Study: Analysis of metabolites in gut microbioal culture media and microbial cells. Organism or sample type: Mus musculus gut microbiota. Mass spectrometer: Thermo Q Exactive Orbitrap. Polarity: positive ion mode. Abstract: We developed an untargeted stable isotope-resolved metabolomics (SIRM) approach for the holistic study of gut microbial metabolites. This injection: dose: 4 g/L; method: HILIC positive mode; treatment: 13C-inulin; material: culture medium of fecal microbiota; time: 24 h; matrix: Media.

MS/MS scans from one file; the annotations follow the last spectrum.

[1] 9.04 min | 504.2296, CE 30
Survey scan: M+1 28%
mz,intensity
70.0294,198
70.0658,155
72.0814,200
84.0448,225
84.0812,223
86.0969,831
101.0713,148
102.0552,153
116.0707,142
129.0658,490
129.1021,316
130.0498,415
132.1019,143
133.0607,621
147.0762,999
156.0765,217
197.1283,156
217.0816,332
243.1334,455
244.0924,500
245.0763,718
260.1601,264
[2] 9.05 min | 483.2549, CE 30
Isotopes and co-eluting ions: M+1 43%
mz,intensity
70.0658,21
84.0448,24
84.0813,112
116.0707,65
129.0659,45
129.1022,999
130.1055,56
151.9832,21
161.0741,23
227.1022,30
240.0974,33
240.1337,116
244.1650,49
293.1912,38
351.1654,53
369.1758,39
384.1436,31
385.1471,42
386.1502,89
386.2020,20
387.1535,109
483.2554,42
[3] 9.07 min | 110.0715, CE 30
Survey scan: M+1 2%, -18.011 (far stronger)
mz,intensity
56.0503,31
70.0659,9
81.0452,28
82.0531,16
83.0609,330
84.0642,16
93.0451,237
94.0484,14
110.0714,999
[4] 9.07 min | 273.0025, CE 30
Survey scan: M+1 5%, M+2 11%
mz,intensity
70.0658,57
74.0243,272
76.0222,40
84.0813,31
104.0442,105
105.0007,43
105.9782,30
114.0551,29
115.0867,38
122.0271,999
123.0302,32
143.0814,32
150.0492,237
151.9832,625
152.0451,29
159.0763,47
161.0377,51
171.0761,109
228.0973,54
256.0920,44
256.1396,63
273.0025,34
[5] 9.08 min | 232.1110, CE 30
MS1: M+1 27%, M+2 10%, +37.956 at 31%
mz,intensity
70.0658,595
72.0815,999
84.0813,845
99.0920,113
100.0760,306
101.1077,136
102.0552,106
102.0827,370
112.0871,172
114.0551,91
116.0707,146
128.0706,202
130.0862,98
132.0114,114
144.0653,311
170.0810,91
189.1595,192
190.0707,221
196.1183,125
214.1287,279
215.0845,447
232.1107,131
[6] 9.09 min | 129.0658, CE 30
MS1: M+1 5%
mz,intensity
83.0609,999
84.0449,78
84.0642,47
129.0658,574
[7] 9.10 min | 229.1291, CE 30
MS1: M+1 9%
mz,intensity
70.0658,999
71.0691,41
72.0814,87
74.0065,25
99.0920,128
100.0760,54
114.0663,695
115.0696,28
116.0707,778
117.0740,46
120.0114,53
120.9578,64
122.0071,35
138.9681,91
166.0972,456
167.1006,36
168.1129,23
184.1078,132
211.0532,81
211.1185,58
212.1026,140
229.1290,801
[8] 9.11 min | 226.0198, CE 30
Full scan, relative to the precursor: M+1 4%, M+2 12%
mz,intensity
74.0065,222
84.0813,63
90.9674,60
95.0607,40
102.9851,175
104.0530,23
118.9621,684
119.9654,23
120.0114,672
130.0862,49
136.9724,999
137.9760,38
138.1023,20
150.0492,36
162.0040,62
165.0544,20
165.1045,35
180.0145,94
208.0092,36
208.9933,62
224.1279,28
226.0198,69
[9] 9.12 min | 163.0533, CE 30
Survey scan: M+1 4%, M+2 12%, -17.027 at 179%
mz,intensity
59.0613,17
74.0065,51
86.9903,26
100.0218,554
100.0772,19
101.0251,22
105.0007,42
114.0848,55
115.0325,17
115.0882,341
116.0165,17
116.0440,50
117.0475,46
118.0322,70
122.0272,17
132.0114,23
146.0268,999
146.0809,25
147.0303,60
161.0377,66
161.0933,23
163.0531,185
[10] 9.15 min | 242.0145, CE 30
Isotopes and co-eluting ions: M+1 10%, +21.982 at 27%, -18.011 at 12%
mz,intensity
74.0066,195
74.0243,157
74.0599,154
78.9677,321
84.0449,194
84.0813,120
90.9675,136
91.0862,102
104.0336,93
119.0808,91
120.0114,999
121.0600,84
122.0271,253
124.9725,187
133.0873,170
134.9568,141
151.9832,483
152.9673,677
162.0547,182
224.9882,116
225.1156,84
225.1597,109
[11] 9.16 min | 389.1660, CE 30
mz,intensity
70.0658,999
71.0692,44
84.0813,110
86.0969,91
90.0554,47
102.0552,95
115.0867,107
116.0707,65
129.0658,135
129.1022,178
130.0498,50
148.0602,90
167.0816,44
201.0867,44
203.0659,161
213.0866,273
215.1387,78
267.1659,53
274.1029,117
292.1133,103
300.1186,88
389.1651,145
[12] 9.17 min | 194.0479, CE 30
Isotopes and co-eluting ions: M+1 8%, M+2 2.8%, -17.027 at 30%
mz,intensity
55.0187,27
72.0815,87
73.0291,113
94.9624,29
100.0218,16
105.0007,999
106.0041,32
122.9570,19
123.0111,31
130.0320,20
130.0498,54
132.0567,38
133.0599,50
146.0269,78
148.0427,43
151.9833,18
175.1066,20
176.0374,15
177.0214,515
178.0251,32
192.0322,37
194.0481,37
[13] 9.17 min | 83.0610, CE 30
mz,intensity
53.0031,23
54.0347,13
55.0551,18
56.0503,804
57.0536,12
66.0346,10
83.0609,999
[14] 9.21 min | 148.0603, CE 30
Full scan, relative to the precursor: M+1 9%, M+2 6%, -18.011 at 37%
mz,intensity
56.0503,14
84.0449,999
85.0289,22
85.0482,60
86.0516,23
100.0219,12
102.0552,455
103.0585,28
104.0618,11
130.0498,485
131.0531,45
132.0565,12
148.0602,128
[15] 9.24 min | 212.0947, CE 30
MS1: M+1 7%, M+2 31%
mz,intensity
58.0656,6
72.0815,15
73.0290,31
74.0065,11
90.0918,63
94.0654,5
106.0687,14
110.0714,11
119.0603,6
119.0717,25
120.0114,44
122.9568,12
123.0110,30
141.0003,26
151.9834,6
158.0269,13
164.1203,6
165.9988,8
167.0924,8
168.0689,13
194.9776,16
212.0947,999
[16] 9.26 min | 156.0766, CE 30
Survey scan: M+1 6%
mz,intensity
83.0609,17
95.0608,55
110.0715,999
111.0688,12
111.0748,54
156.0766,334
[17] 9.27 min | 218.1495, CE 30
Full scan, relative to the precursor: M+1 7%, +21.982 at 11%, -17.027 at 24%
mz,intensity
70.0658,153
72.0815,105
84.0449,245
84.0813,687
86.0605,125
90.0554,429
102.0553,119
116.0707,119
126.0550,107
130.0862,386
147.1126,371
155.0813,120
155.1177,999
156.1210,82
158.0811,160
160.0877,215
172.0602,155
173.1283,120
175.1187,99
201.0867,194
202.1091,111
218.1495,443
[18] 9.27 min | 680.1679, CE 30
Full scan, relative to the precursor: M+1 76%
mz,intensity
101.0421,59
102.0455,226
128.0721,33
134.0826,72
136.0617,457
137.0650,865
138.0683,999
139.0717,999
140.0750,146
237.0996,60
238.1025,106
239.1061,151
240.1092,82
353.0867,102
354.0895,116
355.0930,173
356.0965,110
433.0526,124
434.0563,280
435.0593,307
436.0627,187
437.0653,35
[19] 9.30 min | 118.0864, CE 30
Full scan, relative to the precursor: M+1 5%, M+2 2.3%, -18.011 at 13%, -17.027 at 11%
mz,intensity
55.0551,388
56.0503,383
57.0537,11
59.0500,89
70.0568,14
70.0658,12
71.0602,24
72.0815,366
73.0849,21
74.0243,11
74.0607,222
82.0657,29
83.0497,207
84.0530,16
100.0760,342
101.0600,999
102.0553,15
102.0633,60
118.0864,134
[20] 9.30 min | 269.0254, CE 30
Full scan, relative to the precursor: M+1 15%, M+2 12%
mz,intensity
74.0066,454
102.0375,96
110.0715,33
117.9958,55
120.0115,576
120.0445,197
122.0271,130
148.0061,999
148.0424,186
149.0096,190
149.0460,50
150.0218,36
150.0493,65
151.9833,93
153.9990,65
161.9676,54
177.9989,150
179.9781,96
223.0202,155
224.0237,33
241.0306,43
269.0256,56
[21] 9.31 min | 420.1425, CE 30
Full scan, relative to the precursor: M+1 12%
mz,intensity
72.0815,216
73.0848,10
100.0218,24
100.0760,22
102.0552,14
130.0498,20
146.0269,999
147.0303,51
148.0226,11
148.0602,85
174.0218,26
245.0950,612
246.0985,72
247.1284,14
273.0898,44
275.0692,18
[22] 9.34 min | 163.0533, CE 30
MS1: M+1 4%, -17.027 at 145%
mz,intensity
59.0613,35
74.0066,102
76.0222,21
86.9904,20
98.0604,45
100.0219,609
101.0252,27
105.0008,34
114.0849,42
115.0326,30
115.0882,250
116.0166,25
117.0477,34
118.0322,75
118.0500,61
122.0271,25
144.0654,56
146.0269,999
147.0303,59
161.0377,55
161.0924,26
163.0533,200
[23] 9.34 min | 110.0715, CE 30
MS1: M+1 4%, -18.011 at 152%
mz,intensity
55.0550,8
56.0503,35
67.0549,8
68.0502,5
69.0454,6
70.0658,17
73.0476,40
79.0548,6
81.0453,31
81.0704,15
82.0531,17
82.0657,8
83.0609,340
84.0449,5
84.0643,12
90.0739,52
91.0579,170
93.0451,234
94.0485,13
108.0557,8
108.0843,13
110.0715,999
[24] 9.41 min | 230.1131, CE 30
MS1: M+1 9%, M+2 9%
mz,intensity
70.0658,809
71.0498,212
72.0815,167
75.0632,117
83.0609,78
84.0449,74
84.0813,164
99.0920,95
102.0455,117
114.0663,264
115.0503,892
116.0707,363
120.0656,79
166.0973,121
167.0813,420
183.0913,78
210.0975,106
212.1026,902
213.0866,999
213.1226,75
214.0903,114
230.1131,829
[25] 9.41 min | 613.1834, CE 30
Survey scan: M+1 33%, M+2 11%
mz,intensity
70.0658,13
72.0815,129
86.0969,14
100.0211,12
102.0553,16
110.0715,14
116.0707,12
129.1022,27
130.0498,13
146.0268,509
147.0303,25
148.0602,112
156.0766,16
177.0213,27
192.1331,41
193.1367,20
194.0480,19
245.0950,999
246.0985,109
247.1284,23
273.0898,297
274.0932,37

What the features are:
1 (504.2296): Composition C20H34N5O10+; not identified further.
Peak assignments: m/z 260.1601 C11H22N3O4+ | m/z 245.0763 C9H13N2O6+ | m/z 244.0924 C9H14N3O5+ | m/z 243.1334 C11H19N2O4+ | m/z 217.0816 C8H13N2O5+ | m/z 197.1283 C10H17N2O2+ | m/z 156.0765 C6H10N3O2+ | m/z 147.0762 C5H11N2O3+ | m/z 133.0607 C4H9N2O3+ | m/z 132.1019 C6H14NO2+ | m/z 130.0498 C5H8NO3+ | m/z 129.1021 C6H13N2O+ | m/z 129.0658 C5H9N2O2+ | m/z 116.0707 C5H10NO2+ | m/z 102.0552 C4H8NO2+ | m/z 101.0713 C4H9N2O+ | m/z 86.0969 C5H12N+ | m/z 84.0812 C5H10N+ | m/z 84.0448 C4H6NO+ | m/z 72.0814 C4H10N+ | m/z 70.0658 C4H8N+ | m/z 70.0294 C3H4NO+
2 (483.2549): Likely formula C21H34N6O7 ([M+H]+, ion C21H35N6O7+).
Candidates for C21H34N6O7 [M+H]+, with the chance of each: NCCCCC(NC(=O)C(CCC(N)=O)NC(=O)C1CCC(=O)N1)C(=O)N1CCCC1C(=O)O (in silico), p=0.20 | something else, p=0.80
Peak assignments: m/z 483.2554 C21H35N6O7+ precursor | m/z 387.1535 C18H21N5O5+• | m/z 385.1471 C14H21N6O7+ | m/z 351.1654 C16H23N4O5+ | m/z 244.1650 C11H22N3O3+ | m/z 240.1337 C11H18N3O3+ | m/z 129.1022 C6H13N2O+ | m/z 129.0659 C5H9N2O2+ | m/z 116.0707 C5H10NO2+ | m/z 84.0813 C5H10N+
3 (110.0715): Composition C5H8N3+; not identified further. Possibly formed in the source.
Peak assignments: m/z 110.0714 C5H8N3+ precursor | m/z 93.0451 C5H5N2+ | m/z 83.0609 C4H7N2+ | m/z 81.0452 C4H5N2+ | m/z 56.0503 C3H6N+
4 (273.0025): Likely formula C6H12N2O4S3 ([M+H]+, ion C6H13N2O4S3+). Likely class: Carboxylic acids and derivatives.
Candidates for C6H12N2O4S3 [M+H]+, with the chance of each: Bis(2-amino-2-carboxyethyl)trisulfide, NC(CSSSCC(N)C(=O)O)C(=O)O, p=0.48 | NC(CSSC(S)C(N)C(=O)O)C(=O)O, p=0.03 | NC(CSSCC(N)(S)C(=O)O)C(=O)O, p=0.03 | something else, p=0.46
Peak assignments: m/z 273.0025 C6H13N2O4S3+ precursor | m/z 161.0377 C5H9N2O2S+ | m/z 151.9832 C3H6NO2S2+ | m/z 122.0271 C3H8NO2S+ | m/z 105.0007 C3H5O2S+ | m/z 76.0222 C2H6NS+ | m/z 74.0243 C2H4NO2+ | m/z 70.0658 C4H8N+
5 (232.1110): No annotation.
6 (129.0658): Composition C5H9N2O2+; not identified further. Likely class: Carboxylic acids and derivatives.
Candidates, with the chance of each: Glutamine, NC(=O)CCC(N)C(=O)O as [M+H-H2O]+, p=0.30 | 2-Amino-4-cyanobutanoic acid, N#CCCC(N)C(=O)O as [M+H]+, p=0.17 | 5-amino-3,4-dihydro-2H-pyrrole-2-carboxylic acid, NC1=NC(C(=O)O)CC1 as [M+H]+, p=0.06 | something else, p=0.47
Peak assignments: m/z 129.0658 C5H9N2O2+ precursor | m/z 84.0449 C4H6NO+ | m/z 83.0609 C4H7N2+
7 (229.1291): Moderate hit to N(delta)-(5-Methyl-4-oxo-2-imidazolin-2-yl)ornithine, CC1N=C(NCCCC(N)C(=O)O)NC1=O; C9H16N4O3 as [M+H]+. The formula is firmer than the structure. Ambiguous: Cc1[nH]c(NCCCC(N)C(=O)O)nc1O fits too.
Peak assignments: m/z 229.1290 C9H17N4O3+ precursor | m/z 212.1026 C9H14N3O3+ | m/z 211.1185 C9H15N4O2+ | m/z 184.1078 C8H14N3O2+ | m/z 166.0972 C8H12N3O+ | m/z 116.0707 C5H10NO2+ | m/z 114.0663 C4H8N3O+ | m/z 70.0658 C4H8N+
8 (226.0198): Likely formula C6H11NO4S2 ([M+H]+, ion C6H12NO4S2+).
Candidates for C6H11NO4S2 [M+H]+, with the chance of each: 2-amino-3-(2-carboxyethyldisulfanyl)propanoic acid, NC(CSSCCC(=O)O)C(=O)O (in silico), p=0.21 | 2-amino-3-(1-carboxyethyldisulfanyl)propanoic acid, CC(SSCC(N)C(=O)O)C(=O)O, p=0.04 | something else, p=0.75
Peak assignments: m/z 226.0198 C6H12NO4S2+ precursor | m/z 208.9933 C6H9O4S2+ | m/z 180.0145 C5H10NO2S2+ | m/z 162.0040 C5H8NOS2+ | m/z 136.9724 C3H5O2S2+ | m/z 130.0862 C6H12NO2+ | m/z 120.0114 C3H6NO2S+ | m/z 118.9621 C3H3OS2+ | m/z 102.9851 C3H3O2S+ | m/z 90.9674 C2H3S2+ | m/z 84.0813 C5H10N+ | m/z 74.0065 C2H4NS+
9 (163.0533): Composition C5H11N2O2S+; not identified further.
Candidates for C5H10N2O2S [M+H]+, with the chance of each: 2-amino-3-(2-iminoethylsulfanyl)propanoic acid, N=CCSCC(N)C(=O)O, p=0.20 | NCC1NC(C(=O)O)CS1 (in silico), p=0.13 | something else, p=0.67
Peak assignments: m/z 163.0531 C5H11N2O2S+ precursor | m/z 146.0268 C5H8NO2S+ | m/z 118.0322 C4H8NOS+ | m/z 117.0475 C4H9N2S+ | m/z 105.0007 C3H5O2S+ | m/z 100.0218 C4H6NS+ | m/z 74.0065 C2H4NS+
10 (242.0145): Likely formula C6H11NO5S2 ([M+H]+, ion C6H12NO5S2+). Likely class: Carboxylic acids and derivatives.
Candidates for C6H11NO5S2 [M+H]+, with the chance of each: 3-Mercaptolactate-cysteine disulfide, NC(CSSCC(O)C(=O)O)C(=O)O, p=0.32 | something else, p=0.68
Peak assignments: m/z 224.9882 C6H9O5S2+ | m/z 152.9673 C3H5O3S2+ | m/z 151.9832 C3H6NO2S2+ | m/z 134.9568 C3H3O2S2+ | m/z 124.9725 C2H5O2S2+ | m/z 122.0271 C3H8NO2S+ | m/z 120.0114 C3H6NO2S+ | m/z 104.0336 C3H6NO3+ | m/z 90.9675 C2H3S2+ | m/z 84.0813 C5H10N+ | m/z 84.0449 C4H6NO+ | m/z 78.9677 CH3S2+ | m/z 74.0599 C3H8NO+ | m/z 74.0243 C2H4NO2+ | m/z 74.0066 C2H4NS+
11 (389.1660): Likely formula C15H24N4O8 ([M+H]+, ion C15H25N4O8+).
Candidates for C15H24N4O8 [M+H]+, with the chance of each: CC(NC(=O)C(CO)NC(=O)C(CC(=O)O)NC(=O)C1CCCN1)C(=O)O (in silico), p=0.12 | something else, p=0.88
Peak assignments: m/z 389.1651 C15H25N4O8+ precursor | m/z 300.1186 C12H18N3O6+ | m/z 292.1133 C10H18N3O7+ | m/z 274.1029 C10H16N3O6+ | m/z 215.1387 C10H19N2O3+ | m/z 213.0866 C9H13N2O4+ | m/z 203.0659 C7H11N2O5+ | m/z 201.0867 C8H13N2O4+ | m/z 167.0816 C8H11N2O2+ | m/z 148.0602 C5H10NO4+ | m/z 130.0498 C5H8NO3+ | m/z 129.1022 C6H13N2O+ | m/z 129.0658 C5H9N2O2+ | m/z 116.0707 C5H10NO2+ | m/z 115.0867 C5H11N2O+ | m/z 102.0552 C4H8NO2+ | m/z 90.0554 C3H8NO2+ | m/z 86.0969 C5H12N+ | m/z 84.0813 C5H10N+ | m/z 70.0658 C4H8N+
12 (194.0479): Composition C6H12NO4S+; not identified further.
Peak assignments: m/z 194.0481 C6H12NO4S+ precursor | m/z 177.0214 C6H9O4S+ | m/z 148.0427 C5H10NO2S+ | m/z 146.0269 C5H8NO2S+ | m/z 130.0498 C5H8NO3+ | m/z 105.0007 C3H5O2S+ | m/z 73.0291 C3H5O2+ | m/z 72.0815 C4H10N+
13 (83.0610): No annotation.
14 (148.0603): [M+H]+, C5H9NO4, C(=O)(O)CCC(N)C(=O)O, glutamic acid [level 2] Regioisomers cannot be ruled out by MS2.
Peak assignments: m/z 148.0602 C5H10NO4+ precursor | m/z 130.0498 C5H8NO3+ | m/z 102.0552 C4H8NO2+ | m/z 85.0289 C4H5O2+ | m/z 84.0449 C4H6NO+ | m/z 56.0503 C3H6N+
15 (212.0947): Composition C7H18NO4S+; not identified further.
Candidates for C7H17NO4S [M+H]+, with the chance of each: C[N+](C)(CCO)CCCS(=O)(=O)[O-], p=0.42 | something else, p=0.58
Peak assignments: m/z 212.0947 C7H18NO4S+ precursor | m/z 168.0689 C5H14NO3S+ | m/z 123.0110 C3H7O3S+ | m/z 106.0687 C4H12NS+ | m/z 94.0654 C6H8N+ | m/z 90.0918 C4H12NO+ | m/z 74.0065 C2H4NS+ | m/z 73.0290 C3H5O2+ | m/z 72.0815 C4H10N+ | m/z 58.0656 C3H8N+
16 (156.0766): Best structure, with high confidence: histidine, NC(Cc1c[nH]cn1)C(=O)O (C6H9N3O2, [M+H]+). Likely class: Carboxylic acids and derivatives.
Candidates for C6H9N3O2 [M+H]+, with the chance of each: histidine, NC(Cc1c[nH]cn1)C(=O)O, p=0.91 | something else, p=0.09
Peak assignments: m/z 156.0766 C6H10N3O2+ precursor | m/z 110.0715 C5H8N3+ histidine immonium | m/z 95.0608 C5H7N2+
17 (218.1495): Composition C9H20N3O3+; not identified further.
Peak assignments: m/z 218.1495 C9H20N3O3+ precursor | m/z 173.1283 C8H17N2O2+ | m/z 158.0811 C7H12NO3+ | m/z 155.1177 C8H15N2O+ | m/z 155.0813 C7H11N2O2+ | m/z 147.1126 C6H15N2O2+ | m/z 130.0862 C6H12NO2+ | m/z 126.0550 C6H8NO2+ | m/z 116.0707 C5H10NO2+ | m/z 102.0553 C4H8NO2+ | m/z 90.0554 C3H8NO2+ | m/z 86.0605 C4H8NO+ | m/z 84.0813 C5H10N+ | m/z 84.0449 C4H6NO+ | m/z 72.0815 C4H10N+ | m/z 70.0658 C4H8N+
18 (680.1679): No confident match or formula.
19 (118.0864): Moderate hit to 5-aminopentanoate, NCCCCC(=O)O; C5H11NO2 as [M+H]+. The formula is firmer than the structure. Ambiguous: 3-Amino-2,2-dimethylpropanoic acid (CC(C)(CN)C(=O)O) fits too.
Peak assignments: m/z 118.0864 C5H12NO2+ precursor | m/z 101.0600 C5H9O2+ | m/z 100.0760 C5H10NO+ | m/z 83.0497 C5H7O+ | m/z 82.0657 C5H8N+ | m/z 72.0815 C4H10N+ | m/z 59.0500 C3H7O+ | m/z 56.0503 C3H6N+ | m/z 55.0551 C4H7+
20 (269.0254): Likely formula C7H12N2O5S2 ([M+H]+, ion C7H13N2O5S2+).
Candidates for C7H12N2O5S2 [M+H]+, with the chance of each: NC(CSSCC(NC=O)C(=O)O)C(=O)O (in silico), p=0.16 | something else, p=0.84
Peak assignments: m/z 269.0256 C7H13N2O5S2+ precursor | m/z 241.0306 C6H13N2O4S2+ | m/z 223.0202 C6H11N2O3S2+ | m/z 179.9781 C4H6NO3S2+ | m/z 177.9989 C5H8NO2S2+ | m/z 161.9676 C4H4NO2S2+ | m/z 153.9990 C3H8NO2S2+ | m/z 151.9833 C3H6NO2S2+ | m/z 148.0424 C5H10NO2S+ | m/z 148.0061 C4H6NO3S+ | m/z 122.0271 C3H8NO2S+ | m/z 120.0445 C7H6NO+ | m/z 120.0115 C3H6NO2S+ | m/z 117.9958 C3H4NO2S+ | m/z 102.0375 C4H8NS+ | m/z 74.0066 C2H4NS+
21 (420.1425): Likely formula C16H25N3O8S ([M+H]+, ion C16H26N3O8S+).
Peak assignments: m/z 273.0898 C11H17N2O4S+ | m/z 245.0950 C10H17N2O3S+ | m/z 148.0602 C5H10NO4+ | m/z 146.0269 C5H8NO2S+ | m/z 72.0815 C4H10N+
22 (163.0533): Composition C5H11N2O2S+; not identified further.
Candidates for C5H10N2O2S [M+H]+, with the chance of each: 2-amino-3-(2-iminoethylsulfanyl)propanoic acid, N=CCSCC(N)C(=O)O, p=0.20 | NCC1NC(C(=O)O)CS1 (in silico), p=0.13 | something else, p=0.67
Peak assignments: m/z 163.0533 C5H11N2O2S+ precursor | m/z 146.0269 C5H8NO2S+ | m/z 118.0322 C4H8NOS+ | m/z 100.0219 C4H6NS+ | m/z 98.0604 C5H8NO+ | m/z 74.0066 C2H4NS+
23 (110.0715): Likely formula C5H7N3 ([M+H]+, ion C5H8N3+).
Peak assignments: m/z 110.0715 C5H8N3+ precursor | m/z 93.0451 C5H5N2+ | m/z 83.0609 C4H7N2+ | m/z 81.0453 C4H5N2+ | m/z 70.0658 C4H8N+ | m/z 56.0503 C3H6N+
24 (230.1131): Likely formula C9H15N3O4 ([M+H]+, ion C9H16N3O4+).
Peak assignments: m/z 230.1131 C9H16N3O4+ precursor | m/z 213.0866 C9H13N2O4+ | m/z 212.1026 C9H14N3O3+ | m/z 167.0813 C8H11N2O2+ | m/z 166.0973 C8H12N3O+ | m/z 120.0656 C4H10NO3+ | m/z 116.0707 C5H10NO2+ | m/z 115.0503 C4H7N2O2+ | m/z 114.0663 C4H8N3O+ | m/z 102.0455 C8H6+• | m/z 99.0920 C5H11N2+ | m/z 84.0813 C5H10N+ | m/z 84.0449 C4H6NO+ | m/z 83.0609 C4H7N2+ | m/z 72.0815 C4H10N+ | m/z 71.0498 C4H7O+ | m/z 70.0658 C4H8N+
25 (613.1834): Not annotated.
